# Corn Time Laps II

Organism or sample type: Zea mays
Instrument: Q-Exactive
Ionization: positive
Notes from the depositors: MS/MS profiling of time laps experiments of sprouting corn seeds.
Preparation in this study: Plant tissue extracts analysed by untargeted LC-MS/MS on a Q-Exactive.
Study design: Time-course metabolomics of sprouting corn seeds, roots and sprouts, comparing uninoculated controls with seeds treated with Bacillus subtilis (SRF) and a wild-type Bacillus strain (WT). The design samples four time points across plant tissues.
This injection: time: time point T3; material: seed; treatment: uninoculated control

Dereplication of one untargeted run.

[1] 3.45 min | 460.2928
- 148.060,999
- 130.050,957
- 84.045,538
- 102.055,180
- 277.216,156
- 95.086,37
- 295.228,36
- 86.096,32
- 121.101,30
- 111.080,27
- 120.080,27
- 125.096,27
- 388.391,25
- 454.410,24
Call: Ion C23H42NO8+, likely [M+H]+ of C23H41NO8; structure open. Class: Carboxylic acids and derivatives.
Assigned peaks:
277.216 C18H29O2+
148.060 C5H10NO4+
130.050 C5H8NO3+
102.055 C4H8NO2+
84.045 C4H6NO+

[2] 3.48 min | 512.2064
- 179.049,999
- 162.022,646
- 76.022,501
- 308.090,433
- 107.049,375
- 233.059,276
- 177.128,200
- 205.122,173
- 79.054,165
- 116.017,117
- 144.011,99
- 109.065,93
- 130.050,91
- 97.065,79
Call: Ion C23H34N3O8S+, likely [M+H]+ of C23H33N3O8S; structure open.
Assigned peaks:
308.090 C10H18N3O6S+
205.122 C13H17O2+
177.128 C12H17O+
162.022 C5H8NO3S+
144.011 C5H6NO2S+
130.050 C5H8NO3+
116.017 C4H6NOS+
109.065 C7H9O+
107.049 C7H7O+
97.065 C6H9O+
79.054 C6H7+
76.022 C2H6NS+

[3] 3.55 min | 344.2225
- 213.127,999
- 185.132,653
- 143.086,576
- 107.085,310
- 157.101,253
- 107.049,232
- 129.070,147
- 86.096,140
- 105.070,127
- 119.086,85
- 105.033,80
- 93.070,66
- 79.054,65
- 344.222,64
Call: The ion is C21H30NO3+.
Assigned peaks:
344.222 precursor
213.127 C15H17O+
185.132 C14H17+
157.101 C12H13+
143.086 C11H11+
129.070 C10H9+
119.086 C9H11+
107.085 C8H11+
107.049 C7H7O+
105.070 C8H9+
105.033 C7H5O+
93.070 C7H9+
86.096 C5H12N+
79.054 C6H7+

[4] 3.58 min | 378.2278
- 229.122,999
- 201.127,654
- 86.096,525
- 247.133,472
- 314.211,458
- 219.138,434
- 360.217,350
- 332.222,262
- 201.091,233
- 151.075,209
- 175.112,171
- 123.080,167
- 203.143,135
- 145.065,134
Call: The ion is C21H32NO5+.
Assigned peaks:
360.217 C21H30NO4+ loss of H2O
332.222 C20H30NO3+ loss of CH2O2
314.211 C20H28NO2+ loss of CH2O2 + H2O
247.133 C15H19O3+
229.122 C15H17O2+
219.138 C14H19O2+
203.143 C14H19O+
201.127 C14H17O+
201.091 C13H13O2+
175.112 C12H15O+
151.075 C9H11O2+
145.065 C10H9O+
123.080 C8H11O+
86.096 C5H12N+

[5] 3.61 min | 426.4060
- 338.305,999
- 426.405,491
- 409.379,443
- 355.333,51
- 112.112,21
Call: Ion C25H52N3O2+, likely [M+H]+ of C25H51N3O2; structure open.
Assigned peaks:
426.405 precursor
409.379 C25H49N2O2+ loss of NH3
355.333 C21H43N2O2+ loss of C4H9N
338.305 C21H40NO2+ loss of C4H12N2
Structure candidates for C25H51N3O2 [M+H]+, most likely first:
CCCCCCCCCC(=O)CCCCCCCC(=O)NCCCNCCCCN (in silico) (0.09)
CCCCCCCCCCC(=O)CCCCCCC(=O)NCCCNCCCCN (in silico) (0.04)
none of these (0.87)

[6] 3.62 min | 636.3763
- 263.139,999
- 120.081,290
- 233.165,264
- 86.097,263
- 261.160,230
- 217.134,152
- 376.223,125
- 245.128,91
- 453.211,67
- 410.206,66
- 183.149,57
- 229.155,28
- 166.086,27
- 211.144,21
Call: Ion C35H50N5O6+, likely [M+H]+ of C35H49N5O6; structure open.
Assigned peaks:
410.206 C23H28N3O4+
376.223 C20H30N3O4+
263.139 C14H19N2O3+
261.160 C15H21N2O2+
245.128 C14H17N2O2+
233.165 C14H21N2O+
217.134 C13H17N2O+
183.149 C10H19N2O+
120.081 C8H10N+
86.097 C5H12N+

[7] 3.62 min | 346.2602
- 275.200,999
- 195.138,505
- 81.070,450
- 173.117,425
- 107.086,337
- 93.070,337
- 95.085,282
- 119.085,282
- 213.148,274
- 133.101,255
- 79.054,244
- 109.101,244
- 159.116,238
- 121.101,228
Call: Ion C18H36NO5+, likely [M+NH4]+ of C18H32O5; structure open.
Assigned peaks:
275.200 C18H27O2+ loss of H9NO3
213.148 C12H21O3+
173.117 C9H17O3+
159.116 C12H15+
133.101 C10H13+
121.101 C9H13+
119.085 C9H11+
109.101 C8H13+
107.086 C8H11+
95.085 C7H11+
93.070 C7H9+
81.070 C6H9+
79.054 C6H7+

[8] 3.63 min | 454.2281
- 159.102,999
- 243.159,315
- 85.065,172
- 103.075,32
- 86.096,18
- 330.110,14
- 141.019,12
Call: Ion C19H36NO11+, likely [M+NH4]+ of C19H32O11; structure open.
Assigned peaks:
243.159 C13H23O4+
159.102 C8H15O3+
85.065 C5H9O+

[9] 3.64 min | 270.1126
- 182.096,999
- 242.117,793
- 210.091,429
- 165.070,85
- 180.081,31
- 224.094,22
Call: Ion C16H16NO3+, likely [M+H]+ of C16H15NO3; structure open.
Assigned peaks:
242.117 C15H16NO2+ loss of CO
210.091 C14H12NO+ loss of C2H4O2
182.096 C13H12N+ loss of C3H4O3
165.070 C13H9+

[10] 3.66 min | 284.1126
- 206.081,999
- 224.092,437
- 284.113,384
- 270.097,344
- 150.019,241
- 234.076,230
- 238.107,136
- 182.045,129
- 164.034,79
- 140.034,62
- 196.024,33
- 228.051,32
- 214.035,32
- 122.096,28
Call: Ion C13H18NO6+, likely [M+H]+ of C13H17NO6; structure open.
Assigned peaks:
284.113 precursor
270.097 C12H16NO6+ loss of CH2
238.107 C12H16NO4+ loss of CH2O2
234.076 C12H12NO4+ loss of CH6O2
224.092 C11H14NO4+ loss of C2H4O2
206.081 C11H12NO3+ loss of C2H6O3
182.045 C8H8NO4+
164.034 C8H6NO3+
150.019 C7H4NO3+
140.034 C6H6NO3+
Structure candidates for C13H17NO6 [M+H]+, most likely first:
COC(=O)C1C(=O)C(=CNCC(=O)O)C(=O)CC1(C)C (0.14)
none of these (0.86)

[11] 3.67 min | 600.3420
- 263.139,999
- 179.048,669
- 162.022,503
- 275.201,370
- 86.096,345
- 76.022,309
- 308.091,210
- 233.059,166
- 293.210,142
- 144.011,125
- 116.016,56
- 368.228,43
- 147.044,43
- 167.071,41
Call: Unknown.

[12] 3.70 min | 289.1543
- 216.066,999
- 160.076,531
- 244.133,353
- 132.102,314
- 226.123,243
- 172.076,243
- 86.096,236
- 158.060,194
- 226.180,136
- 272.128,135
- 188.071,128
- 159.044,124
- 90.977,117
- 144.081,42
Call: Ion C16H21N2O3+, likely [M+H]+ of C16H20N2O3; structure open.
Assigned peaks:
272.128 C16H18NO3+ loss of NH3
244.133 C15H18NO2+ loss of CH3NO
226.123 C15H16NO+ loss of CH5NO2
216.066 C12H10NO3+ loss of C4H11N
188.071 C11H10NO2+
172.076 C11H10NO+
160.076 C10H10NO+
159.044 C10H7O2+
158.060 C10H8NO+
144.081 C10H10N+
132.102 C6H14NO2+
86.096 C5H12N+

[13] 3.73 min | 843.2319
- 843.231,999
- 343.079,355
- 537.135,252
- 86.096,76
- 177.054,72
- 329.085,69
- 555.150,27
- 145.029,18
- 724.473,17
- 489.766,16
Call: No confident match or formula.

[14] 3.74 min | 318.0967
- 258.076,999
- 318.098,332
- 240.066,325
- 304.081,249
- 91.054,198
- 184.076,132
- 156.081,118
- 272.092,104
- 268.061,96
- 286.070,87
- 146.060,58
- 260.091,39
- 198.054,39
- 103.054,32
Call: Ion C16H16NO6+, likely [M+H]+ of C16H15NO6; structure open.
Assigned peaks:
318.098 precursor
304.081 C15H14NO6+ loss of CH2
286.070 C15H12NO5+ loss of CH4O
272.092 C15H14NO4+ loss of CH2O2
268.061 C15H10NO4+ loss of CH6O2
258.076 C14H12NO4+ loss of C2H4O2
240.066 C14H10NO3+ loss of C2H6O3
184.076 C12H10NO+
156.081 C11H10N+
146.060 C9H8NO+
91.054 C7H7+

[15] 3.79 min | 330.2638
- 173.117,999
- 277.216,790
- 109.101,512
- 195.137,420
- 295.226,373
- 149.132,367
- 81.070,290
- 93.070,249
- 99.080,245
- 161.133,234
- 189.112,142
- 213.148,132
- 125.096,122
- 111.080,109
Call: Ion C18H36NO4+, likely [M+NH4]+ of C18H32O4; structure open.
Assigned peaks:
295.226 C18H31O3+ loss of H2O + NH3
277.216 C18H29O2+ loss of 2 H2O + NH3
213.148 C12H21O3+
189.112 C9H17O4+
173.117 C9H17O3+
161.133 C12H17+
149.132 C11H17+
125.096 C8H13O+
111.080 C7H11O+
109.101 C8H13+
99.080 C6H11O+
93.070 C7H9+
81.070 C6H9+

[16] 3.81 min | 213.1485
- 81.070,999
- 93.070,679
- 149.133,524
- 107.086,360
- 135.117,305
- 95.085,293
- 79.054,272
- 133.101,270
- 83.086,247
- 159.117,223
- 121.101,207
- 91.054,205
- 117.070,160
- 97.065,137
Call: The ion is C12H21O3+.
Assigned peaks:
159.117 C12H15+ loss of 3 H2O
149.133 C11H17+ loss of CH2O2 + H2O
135.117 C10H15+ loss of C2H6O3
133.101 C10H13+ loss of C2H8O3
121.101 C9H13+ loss of C3H8O3
117.070 C9H9+ loss of C3H12O3
107.086 C8H11+
97.065 C6H9O+
95.085 C7H11+
93.070 C7H9+
91.054 C7H7+
83.086 C6H11+
81.070 C6H9+
79.054 C6H7+

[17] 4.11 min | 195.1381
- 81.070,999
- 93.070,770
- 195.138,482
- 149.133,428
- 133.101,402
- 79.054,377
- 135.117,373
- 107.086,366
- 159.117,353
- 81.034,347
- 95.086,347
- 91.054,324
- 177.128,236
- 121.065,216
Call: The ion is C12H19O2+.
Assigned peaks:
195.138 precursor
177.128 C12H17O+ loss of H2O
159.117 C12H15+ loss of 2 H2O
149.133 C11H17+ loss of CH2O2
135.117 C10H15+ loss of C2H4O2
133.101 C10H13+ loss of C2H6O2
121.065 C8H9O+ loss of C4H10O
107.086 C8H11+ loss of C4H8O2
95.086 C7H11+
93.070 C7H9+
91.054 C7H7+
81.070 C6H9+
81.034 C5H5O+
79.054 C6H7+

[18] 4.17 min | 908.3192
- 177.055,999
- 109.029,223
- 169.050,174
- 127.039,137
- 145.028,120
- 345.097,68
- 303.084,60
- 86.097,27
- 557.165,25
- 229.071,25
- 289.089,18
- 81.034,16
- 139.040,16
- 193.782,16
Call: Ion C42H54NO21+, likely [M+NH4]+ of C42H50O21; structure open.
Assigned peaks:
345.097 C18H17O7+
177.055 C10H9O3+
169.050 C8H9O4+
145.028 C9H5O2+
127.039 C6H7O3+
109.029 C6H5O2+

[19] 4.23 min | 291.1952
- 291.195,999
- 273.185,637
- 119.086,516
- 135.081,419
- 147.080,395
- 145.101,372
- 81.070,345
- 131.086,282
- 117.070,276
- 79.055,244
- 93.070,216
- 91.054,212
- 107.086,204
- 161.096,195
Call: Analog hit: FA 18:2;O3 | [M+H-2H2O]+ | delta -2.0157 | -H2. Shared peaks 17, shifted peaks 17. That gives C18H27O3+. The scaffold is a hypothesis.
Assigned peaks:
291.195 precursor
273.185 C18H25O2+ loss of H2O
161.096 C11H13O+
147.080 C10H11O+
145.101 C11H13+
135.081 C9H11O+
131.086 C10H11+
119.086 C9H11+
117.070 C9H9+
107.086 C8H11+
93.070 C7H9+
91.054 C7H7+
81.070 C6H9+
79.055 C6H7+

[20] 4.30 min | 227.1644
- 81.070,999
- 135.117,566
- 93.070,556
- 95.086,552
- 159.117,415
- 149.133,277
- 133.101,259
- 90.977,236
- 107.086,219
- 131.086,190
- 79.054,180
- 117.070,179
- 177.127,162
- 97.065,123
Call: The ion is C13H23O3+.
Assigned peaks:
177.127 C12H17O+ loss of CH6O2
159.117 C12H15+ loss of CH8O3
149.133 C11H17+ loss of C2H6O3
135.117 C10H15+ loss of C3H8O3
133.101 C10H13+ loss of C3H10O3
131.086 C10H11+ loss of C3H12O3
117.070 C9H9+
107.086 C8H11+
97.065 C6H9O+
95.086 C7H11+
93.070 C7H9+
81.070 C6H9+
79.054 C6H7+

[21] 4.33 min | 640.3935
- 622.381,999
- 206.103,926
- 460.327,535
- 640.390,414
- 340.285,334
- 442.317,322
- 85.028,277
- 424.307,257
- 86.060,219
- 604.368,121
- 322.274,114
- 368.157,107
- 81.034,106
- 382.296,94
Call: Ion C30H58NO13+, likely [M+H]+ of C30H57NO13; structure open.
Assigned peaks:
640.390 precursor
622.381 C30H56NO12+ loss of H2O
604.368 C30H54NO11+ loss of 2 H2O
460.327 C24H46NO7+
442.317 C24H44NO6+
382.296 C22H40NO4+
368.157 C14H26NO10+
340.285 C20H38NO3+
322.274 C20H36NO2+
206.103 C8H16NO5+
86.060 C4H8NO+
85.028 C4H5O2+
81.034 C5H5O+
Structure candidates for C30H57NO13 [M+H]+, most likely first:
CCCCCCCCCCCCC(O)C=CC(O)C(N)C(O)C1OC(CO)C(OC2OC(CO)C(O)C(O)C2O)C(O)C1O (0.08)
CCCCCCCCCCCCCC=CC(O)C(N)C(O)C1(CO)OC(OC2C(CO)OC(O)C(O)C2O)C(O)C(O)C1O (0.06)
none of these (0.86)

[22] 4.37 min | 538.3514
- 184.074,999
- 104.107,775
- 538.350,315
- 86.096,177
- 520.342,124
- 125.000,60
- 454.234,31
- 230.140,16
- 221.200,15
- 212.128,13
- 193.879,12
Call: [M+H]+ of LPC 18:1;O, C26H52NO8P.
Assigned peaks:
538.350 precursor
520.342 C26H51NO7P+ loss of H2O
184.074 C5H15NO4P+
125.000 C2H6O4P+
104.107 C5H14NO+
86.096 C5H12N+

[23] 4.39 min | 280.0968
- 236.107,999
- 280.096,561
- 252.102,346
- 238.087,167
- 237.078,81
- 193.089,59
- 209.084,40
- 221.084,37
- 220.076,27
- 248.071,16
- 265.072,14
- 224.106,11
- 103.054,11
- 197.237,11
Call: Tentative composition C17H14NO3+.
Assigned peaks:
280.096 precursor
252.102 C16H14NO2+ loss of CO
238.087 C15H12NO2+ loss of C2H2O
236.107 C16H14NO+ loss of CO2

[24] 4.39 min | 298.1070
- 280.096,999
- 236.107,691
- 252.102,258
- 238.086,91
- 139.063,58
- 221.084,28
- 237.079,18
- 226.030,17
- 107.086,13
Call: Tentative composition C17H16NO4+.
Assigned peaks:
280.096 C17H14NO3+ loss of H2O
252.102 C16H14NO2+ loss of CH2O2
238.086 C15H12NO2+ loss of C2H4O2
236.107 C16H14NO+ loss of CH2O3

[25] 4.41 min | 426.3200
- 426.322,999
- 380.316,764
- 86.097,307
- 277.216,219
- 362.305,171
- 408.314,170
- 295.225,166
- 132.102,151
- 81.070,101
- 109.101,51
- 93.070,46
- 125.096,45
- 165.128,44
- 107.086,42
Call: The ion is C24H44NO5+.
Assigned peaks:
426.322 precursor
380.316 C23H42NO3+ loss of CH2O2
362.305 C23H40NO2+ loss of CH2O2 + H2O
295.225 C18H31O3+
277.216 C18H29O2+
165.128 C11H17O+
132.102 C6H14NO2+
125.096 C8H13O+
109.101 C8H13+
107.086 C8H11+
93.070 C7H9+
86.097 C5H12N+
81.070 C6H9+

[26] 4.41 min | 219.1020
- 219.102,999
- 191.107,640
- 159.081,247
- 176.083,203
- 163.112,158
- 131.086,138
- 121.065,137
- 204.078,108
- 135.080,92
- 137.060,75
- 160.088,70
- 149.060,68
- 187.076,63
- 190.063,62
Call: The ion is C13H15O3+.
Assigned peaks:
219.102 precursor
204.078 C12H12O3+•
191.107 C12H15O2+ loss of CO
187.076 C12H11O2+ loss of CH4O
176.083 C11H12O2+•
163.112 C11H15O+ loss of C2O2
160.088 C11H12O+•
159.081 C11H11O+ loss of C2H4O2
149.060 C9H9O2+ loss of C4H6O
137.060 C8H9O2+ loss of C5H6O
135.080 C9H11O+ loss of C4H4O2
131.086 C10H11+ loss of C3H4O3
121.065 C8H9O+ loss of C5H6O2

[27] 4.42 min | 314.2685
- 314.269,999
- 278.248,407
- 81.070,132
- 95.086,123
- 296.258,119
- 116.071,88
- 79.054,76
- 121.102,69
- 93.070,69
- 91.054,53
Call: The ion is C18H36NO3+.
Assigned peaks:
314.269 precursor
296.258 C18H34NO2+ loss of H2O
278.248 C18H32NO+ loss of 2 H2O
121.102 C9H13+
116.071 C5H10NO2+
95.086 C7H11+
93.070 C7H9+
91.054 C7H7+
81.070 C6H9+
79.054 C6H7+
Structure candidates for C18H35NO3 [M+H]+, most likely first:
Prosopinine, CCC(=O)CCCCCCCCCC1CCC(O)C(CO)N1 (0.34)
CC1NC(CCCCCCCCCCCC(=O)O)CCC1O (0.05)
none of these (0.61)

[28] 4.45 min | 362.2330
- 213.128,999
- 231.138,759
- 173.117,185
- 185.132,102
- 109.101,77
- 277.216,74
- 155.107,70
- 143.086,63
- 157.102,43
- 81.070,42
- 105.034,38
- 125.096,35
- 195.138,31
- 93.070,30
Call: Tentative composition C21H32NO4+.
Assigned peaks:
277.216 C18H29O2+ loss of C3H3NO2
231.138 C15H19O2+
213.128 C15H17O+
185.132 C14H17+
173.117 C9H17O3+
157.102 C12H13+
155.107 C9H15O2+
143.086 C11H11+
109.101 C8H13+
81.070 C6H9+

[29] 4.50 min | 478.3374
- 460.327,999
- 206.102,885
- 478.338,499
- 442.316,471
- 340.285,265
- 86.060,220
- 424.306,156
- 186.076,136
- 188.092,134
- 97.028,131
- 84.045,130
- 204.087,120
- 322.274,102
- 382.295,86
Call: Ion C24H48NO8+, likely [M+H]+ of C24H47NO8; structure open.
Assigned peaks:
478.338 precursor
460.327 C24H46NO7+ loss of H2O
442.316 C24H44NO6+ loss of 2 H2O
424.306 C24H42NO5+ loss of 3 H2O
382.295 C22H40NO4+ loss of C2H8O4
340.285 C20H38NO3+
206.102 C8H16NO5+
204.087 C8H14NO5+
188.092 C8H14NO4+
186.076 C8H12NO4+
97.028 C5H5O2+
86.060 C4H8NO+
84.045 C4H6NO+

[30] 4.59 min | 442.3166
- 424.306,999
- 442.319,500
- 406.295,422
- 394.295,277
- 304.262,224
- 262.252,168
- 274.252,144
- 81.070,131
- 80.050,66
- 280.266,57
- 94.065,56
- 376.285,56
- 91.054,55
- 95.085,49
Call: Unassigned.
